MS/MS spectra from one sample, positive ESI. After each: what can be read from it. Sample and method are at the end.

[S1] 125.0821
strong (>30%): 125.082 [precursor]
medium (5-30%): 84.056 [C3H6N3+] 83.061 [C4H7N2+] 84.045
weak (<5%): 107.060 85.029 83.057
-> Composition C5H9N4+; not identified further. Estimated probability 1.00. It comes off at 10.1 min.

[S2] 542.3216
strong (>30%): 104.107 [C5H14NO+] 483.248 [C23H41NaO7P+]
medium (5-30%): 146.982 [C2H5NaO4P+] 199.170 [C12H23O2+] 86.097 [C5H12N+] 542.321 [precursor]
weak (<5%): 337.273 81.070
-> Likely formula C26H50NO7P ([M+Na]+, ion C26H50NNaO7P+). Estimated probability 0.98. It comes off at 6.0 min.

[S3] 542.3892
strong (>30%): 104.107 199.169 [C12H23O2+]
medium (5-30%): 483.248 146.982 86.097 89.060 [C4H9O2+] 81.070 [C6H9+] 200.173
weak (<5%): 105.111 337.275
-> Composition C26H56NO10+; not identified further. Estimated probability 0.96. It comes off at 6.0 min.

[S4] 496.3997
strong (>30%): 425.342 [C29H45O2+] 443.353 [C29H47O3+]
medium (5-30%): 145.101 [C11H13+] 426.346 213.164 [C16H21+] 255.211 [C19H27+] 109.102 [C8H13+] 159.117 [C12H15+] 107.085 [C8H11+] 241.196 [C18H25+]
weak (<5%): 119.085 [C9H11+] 444.355 121.101 [C9H13+] 227.178 95.086 [C7H11+] 245.190 173.133 [C13H17+] 184.073
-> Level 3: related to the [M+NH4]+ ion of trihydroxycholestanoic acid, CC(CCCC(C)C1CCC2C3C(O)CC4CC(O)CCC4(C)C3CC(O)C12C)C(=O)O, with +C2H4 (+28.0313 Da). Formula C29H50O5, [M+NH4]+. The formula is firmer than the structure. It comes off at 6.5 min.

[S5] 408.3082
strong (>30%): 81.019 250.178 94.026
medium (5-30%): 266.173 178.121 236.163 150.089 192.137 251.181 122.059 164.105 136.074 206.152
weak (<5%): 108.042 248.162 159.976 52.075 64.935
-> No annotation. It comes off at 8.2 min.

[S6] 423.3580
strong (>30%): 70.065 [C4H8N+] 423.359 [precursor]
medium (5-30%): 116.071 [C5H10NO2+] 185.129 [C9H17N2O2+]
-> Best ion formula, uncertain: C25H47N2O3+. Estimated probability 0.65. It comes off at 7.1 min.

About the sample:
Organism or sample type: Rattus norvegicus
Mass spectrometer: Q Exactive
Preparation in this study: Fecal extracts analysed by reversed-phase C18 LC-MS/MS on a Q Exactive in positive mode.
Sample metadata: treatment: control diet; setting: normal light-dark cycle; material: feces
Project: ONR Primary - Rat - fecal
